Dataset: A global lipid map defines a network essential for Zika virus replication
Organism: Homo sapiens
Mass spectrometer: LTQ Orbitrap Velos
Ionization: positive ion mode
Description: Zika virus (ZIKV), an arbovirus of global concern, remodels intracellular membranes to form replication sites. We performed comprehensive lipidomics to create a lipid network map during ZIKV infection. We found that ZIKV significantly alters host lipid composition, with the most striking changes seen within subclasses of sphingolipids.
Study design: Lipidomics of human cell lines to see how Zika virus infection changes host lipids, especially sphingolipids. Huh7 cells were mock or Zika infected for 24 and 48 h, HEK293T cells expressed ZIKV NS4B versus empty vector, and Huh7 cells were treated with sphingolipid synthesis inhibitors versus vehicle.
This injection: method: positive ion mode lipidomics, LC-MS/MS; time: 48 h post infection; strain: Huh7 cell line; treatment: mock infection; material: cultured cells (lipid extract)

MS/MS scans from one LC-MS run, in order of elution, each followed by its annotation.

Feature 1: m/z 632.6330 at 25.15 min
{"mz_array": [368.3893,283.2829,282.2795,265.2722,264.2687,252.2692], "intensity_array": [3,2,23,10,100,14], "ann": ["","","C18H36NO+","","C18H34N+","C17H34N+"]}
-> Level 3: Cer 18:1;O2/24:0 | C42H83NO3 | [M+H-H2O]+. Double-bond positions are not determined.

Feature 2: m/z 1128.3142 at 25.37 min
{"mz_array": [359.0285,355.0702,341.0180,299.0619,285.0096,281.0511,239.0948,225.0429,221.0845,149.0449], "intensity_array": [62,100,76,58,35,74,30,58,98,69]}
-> Unknown.

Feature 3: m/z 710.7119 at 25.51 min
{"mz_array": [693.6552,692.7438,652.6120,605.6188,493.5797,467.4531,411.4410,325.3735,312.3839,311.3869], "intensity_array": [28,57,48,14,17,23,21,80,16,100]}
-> No annotation.

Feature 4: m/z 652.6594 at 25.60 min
{"mz_array": [634.6483,616.6387,368.3884,302.3049,284.2947,266.2840,254.2837,95.0852], "intensity_array": [100,9,22,19,57,26,2,2], "ann": ["C42H84NO2+ (loss of H2O)","C42H82NO+ (loss of 2 H2O)","C24H50NO+","C18H40NO2+","C18H38NO+","C18H36N+","C17H36N+","C7H11+"]}
-> Cer 42:0;O2, C42H85NO3, [M+H]+ (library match).

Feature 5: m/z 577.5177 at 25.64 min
{"mz_array": [577.5182,265.2524,239.2371,135.1168,123.1167,121.1011,111.1167,109.1010,97.1009,95.0853], "intensity_array": [100,18,11,12,13,11,8,25,15,33], "ann": ["precursor","C18H33O+","C16H31O+","C10H15+","C9H15+","C9H13+","C8H15+","C8H13+","C7H13+","C7H11+"]}
-> The ion is C37H69O4+. Likely class: Glycerolipids. Estimated probability 1.00.

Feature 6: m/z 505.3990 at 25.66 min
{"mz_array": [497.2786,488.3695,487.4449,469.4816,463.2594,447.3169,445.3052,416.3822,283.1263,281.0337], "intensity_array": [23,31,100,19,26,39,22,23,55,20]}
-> No confident match or formula.

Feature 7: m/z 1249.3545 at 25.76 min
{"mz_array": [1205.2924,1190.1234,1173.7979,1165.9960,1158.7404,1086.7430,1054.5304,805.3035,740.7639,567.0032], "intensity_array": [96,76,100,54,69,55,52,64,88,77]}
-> No confident match or formula.

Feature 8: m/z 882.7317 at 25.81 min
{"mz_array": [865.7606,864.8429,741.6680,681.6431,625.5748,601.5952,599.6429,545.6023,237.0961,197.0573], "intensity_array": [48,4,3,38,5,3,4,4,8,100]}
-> Unassigned.

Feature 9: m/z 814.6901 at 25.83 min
{"mz_array": [547.4722,545.4561,543.4404,517.4257,311.2581,184.0734,135.1169,121.1012,109.1011,95.0853], "intensity_array": [100,88,74,38,46,83,49,61,40,52], "ann": ["C35H63O4+","C35H61O4+","C35H59O4+","C33H57O4+","C19H35O3+","","C10H15+","C9H13+","C8H13+","C7H11+"]}
-> triacylglycerol; TG 48:5; C51H88O6; [M+NH4]+.

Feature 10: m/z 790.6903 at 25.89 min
{"mz_array": [547.4727,519.4413,491.4101,237.2216,219.2109,209.1902,135.1170,121.1013,109.1012,95.0854], "intensity_array": [67,100,13,15,6,10,12,13,8,9], "ann": ["C35H63O4+","C33H59O4+","C31H55O4+","C16H29O+","C16H27+","C14H25O+","C10H15+","C9H13+","C8H13+","C7H11+"]}
-> Lipid: TG 46:3 (C49H88O6, [M+NH4]+).

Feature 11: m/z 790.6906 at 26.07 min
{"mz_array": [547.4723,545.4564,521.4566,519.4411,493.4256,311.2581,237.2214,135.1169,121.1012,95.0853], "intensity_array": [63,18,25,100,31,16,18,17,20,18], "ann": ["C35H63O4+","C35H61O4+","C33H61O4+","C33H59O4+","C31H57O4+","C19H35O3+","C16H29O+","C10H15+","C9H13+","C7H11+"]}
-> [M+NH4]+ of TG 46:3, C49H88O6 (rule-based lipid annotation).

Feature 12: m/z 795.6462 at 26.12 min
{"mz_array": [795.6475,569.4542,567.4393,547.4722,545.4554,543.4377,541.4228,521.4561,519.4410,493.4256], "intensity_array": [100,8,3,8,3,3,12,3,11,3], "ann": ["precursor","","C35H60NaO4+","","","","","","","C31H57O4+"]}
-> C49H88NaO6+; most likely C49H88O6 as [M+Na]+. No structure assigned. Likely class: Glycerolipids. Estimated probability 0.92.

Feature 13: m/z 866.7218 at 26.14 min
{"mz_array": [621.4879,595.4724,521.4564,237.2214,211.2057,135.1169,131.0856,121.1012,109.1011,95.0853], "intensity_array": [17,19,100,13,9,13,9,16,16,20], "ann": ["C41H65O4+","C39H63O4+","C33H61O4+","C16H29O+","C14H27O+","C10H15+","C10H11+","C9H13+","C8H13+","C7H11+"]}
-> Level 3: TG 52:7 | C55H92O6 | [M+NH4]+. Only the total of carbons and double bonds is known.

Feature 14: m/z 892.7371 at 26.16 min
{"mz_array": [621.4874,547.4722,311.2583,237.2213,149.1324,135.1168,121.1011,109.1011,95.0853,93.0696], "intensity_array": [38,100,14,22,10,22,24,14,18,11], "ann": ["C41H65O4+","C35H63O4+","C19H35O3+","C16H29O+","C11H17+","C10H15+","C9H13+","C8H13+","C7H11+","C7H9+"]}
-> Level 3: TG 54:8 | C57H94O6 | [M+NH4]+.

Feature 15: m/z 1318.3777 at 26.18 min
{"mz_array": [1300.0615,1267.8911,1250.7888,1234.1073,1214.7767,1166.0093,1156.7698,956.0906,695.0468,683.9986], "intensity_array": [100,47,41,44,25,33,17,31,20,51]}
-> No confident match or formula.

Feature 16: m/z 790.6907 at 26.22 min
{"mz_array": [549.4877,547.4724,545.4563,521.4564,519.4410,237.2214,135.1169,121.1012,109.1011,95.0853], "intensity_array": [16,51,38,100,81,19,17,19,18,20], "ann": ["C35H65O4+","C35H63O4+","C35H61O4+","C33H61O4+","C33H59O4+","C16H29O+","C10H15+","C9H13+","C8H13+","C7H11+"]}
-> Level 3: TG 46:3 | C49H88O6 | [M+NH4]+. Sum composition; the individual chains are not resolved.

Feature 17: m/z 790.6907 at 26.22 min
{"mz_array": [773.6846,575.5057,549.4748,547.4661,545.4473,521.4449,519.4403,517.4398,495.4324,493.4191], "intensity_array": [16,5,19,41,15,100,52,5,9,11], "ann": ["","C37H67O4+","C34H63NO4+•","","","C32H59NO4+•","C33H59O4+","","",""]}
-> The ion is C49H92NO6+. Estimated probability 1.00.

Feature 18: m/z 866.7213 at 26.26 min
{"mz_array": [621.4873,595.4722,521.4566,285.2426,237.2215,135.1168,121.1012,109.1011,95.0853,93.0697], "intensity_array": [18,26,100,19,13,22,29,19,28,13], "ann": ["C41H65O4+","C39H63O4+","C33H61O4+","C17H33O3+","C16H29O+","C10H15+","C9H13+","C8H13+","C7H11+","C7H9+"]}
-> [M+NH4]+ of TG 52:7, C55H92O6 (rule-based lipid annotation).

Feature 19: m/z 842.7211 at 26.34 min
{"mz_array": [573.4871,571.4724,547.4722,545.4560,519.4406,311.2582,237.2214,135.1168,121.1012,95.0853], "intensity_array": [100,94,84,62,48,70,44,55,57,54], "ann": ["C37H65O4+","C37H63O4+","C35H63O4+","C35H61O4+","C33H59O4+","C19H35O3+","C16H29O+","C10H15+","C9H13+","C7H11+"]}
-> triacylglycerol; TG 50:5; C53H92O6; [M+NH4]+.

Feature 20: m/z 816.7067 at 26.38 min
{"mz_array": [799.6885,575.4920,573.4590,549.4594,547.4575,545.4579,521.4379,519.4487,495.4048,493.3998], "intensity_array": [34,12,14,34,100,49,22,12,12,12], "ann": ["","C36H65NO4+•","","","C34H61NO4+•","C35H61O4+","","","C30H55O5+",""]}
-> The ion is C51H94NO6+. Estimated probability 1.00.

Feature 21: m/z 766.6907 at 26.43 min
{"mz_array": [549.4879,523.4725,521.4567,495.4411,493.4258,467.4096,237.2215,211.2058,109.1011,95.0854], "intensity_array": [42,12,100,66,40,17,11,15,15,18], "ann": ["C35H65O4+","C33H63O4+","C33H61O4+","C31H59O4+","C31H57O4+","C29H55O4+","C16H29O+","C14H27O+","C8H13+","C7H11+"]}
-> Level 3: TG 44:1 | C47H88O6 | [M+NH4]+.

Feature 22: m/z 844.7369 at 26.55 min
{"mz_array": [601.5189,573.4872,547.4721,545.4561,311.2580,237.2213,135.1169,121.1012,109.1011,95.0853], "intensity_array": [16,100,80,19,10,21,14,14,11,16], "ann": ["C39H69O4+","C37H65O4+","C35H63O4+","C35H61O4+","C19H35O3+","C16H29O+","C10H15+","C9H13+","C8H13+","C7H11+"]}
-> [M+NH4]+ of TG 50:4, C53H94O6 (rule-based lipid annotation).

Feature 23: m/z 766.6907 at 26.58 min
{"mz_array": [549.4872,523.4718,521.4562,495.4406,493.4250,285.2421,211.2056,121.1011,109.1010,95.0853], "intensity_array": [36,29,91,100,59,16,19,14,19,24], "ann": ["C35H65O4+","C33H63O4+","C33H61O4+","C31H59O4+","C31H57O4+","C17H33O3+","C14H27O+","C9H13+","C8H13+","C7H11+"]}
-> Lipid: TG 44:1 (C47H88O6, [M+NH4]+).

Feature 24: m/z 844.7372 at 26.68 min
{"mz_array": [575.5027,573.4871,547.4721,545.4560,311.2580,237.2213,135.1168,121.1011,109.1011,95.0853], "intensity_array": [19,100,80,23,21,19,17,21,14,22], "ann": ["C37H67O4+","C37H65O4+","C35H63O4+","C35H61O4+","C19H35O3+","C16H29O+","C10H15+","C9H13+","C8H13+","C7H11+"]}
-> Lipid: TG 50:4 (C53H94O6, [M+NH4]+).

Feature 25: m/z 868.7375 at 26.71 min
{"mz_array": [851.6944,623.5037,599.5569,597.4962,595.4635,547.4932,545.4523,523.4506,521.4751,311.2084], "intensity_array": [34,11,9,4,11,6,10,100,15,6], "ann": ["","C41H67O4+","","","","C32H67O6+","","C36H59O2+","",""]}
-> C55H98NO6+; most likely C55H94O6 as [M+NH4]+. No structure assigned. Likely class: Glycerolipids. Estimated probability 0.92.

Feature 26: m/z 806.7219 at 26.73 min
{"mz_array": [563.5034,561.4877,547.4723,535.4717,533.4564,521.4564,507.4404,237.2213,109.1011,95.0853], "intensity_array": [19,36,35,100,14,44,33,15,14,18], "ann": ["C36H67O4+","C36H65O4+","C35H63O4+","C34H63O4+","C34H61O4+","C33H61O4+","C32H59O4+","C16H29O+","C8H13+","C7H11+"]}
-> triacylglycerol; TG 47:2; C50H92O6; [M+NH4]+.

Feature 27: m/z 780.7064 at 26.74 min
{"mz_array": [563.5036,549.4874,535.4719,521.4565,509.4562,507.4406,495.4410,481.4256,109.1011,95.0853], "intensity_array": [30,23,100,79,82,62,33,25,28,32], "ann": ["C36H67O4+","C35H65O4+","C34H63O4+","C33H61O4+","C32H61O4+","C32H59O4+","C31H59O4+","C30H57O4+","C8H13+","C7H11+"]}
-> Level 3: TG 45:1 | C48H90O6 | [M+NH4]+.

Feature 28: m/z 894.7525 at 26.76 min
{"mz_array": [623.5035,621.4871,549.4872,313.2739,237.2214,135.1168,123.1167,121.1011,109.1010,95.0852], "intensity_array": [24,16,100,10,12,15,10,17,16,22], "ann": ["C41H67O4+","C41H65O4+","C35H65O4+","C19H37O3+","C16H29O+","C10H15+","C9H15+","C9H13+","C8H13+","C7H11+"]}
-> Lipid: TG 54:7 (C57H96O6, [M+NH4]+). Sum composition; the individual chains are not resolved.

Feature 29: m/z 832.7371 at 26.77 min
{"mz_array": [589.5195,575.5029,561.4877,547.4723,535.4721,533.4560,237.2213,135.1168,121.1012,95.0853], "intensity_array": [17,18,100,56,22,35,19,21,21,22], "ann": ["C38H69O4+","C37H67O4+","C36H65O4+","C35H63O4+","C34H63O4+","C34H61O4+","C16H29O+","C10H15+","C9H13+","C7H11+"]}
-> triacylglycerol; TG 49:3; C52H94O6; [M+NH4]+.

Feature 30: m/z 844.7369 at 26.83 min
{"mz_array": [575.5029,573.4874,549.4873,547.4722,545.4561,521.4564,311.2581,135.1168,121.1011,95.0853], "intensity_array": [100,70,41,27,47,47,26,28,31,33], "ann": ["C37H67O4+","C37H65O4+","C35H65O4+","C35H63O4+","C35H61O4+","C33H61O4+","C19H35O3+","C10H15+","C9H13+","C7H11+"]}
-> triacylglycerol; TG 50:4; C53H94O6; [M+NH4]+.
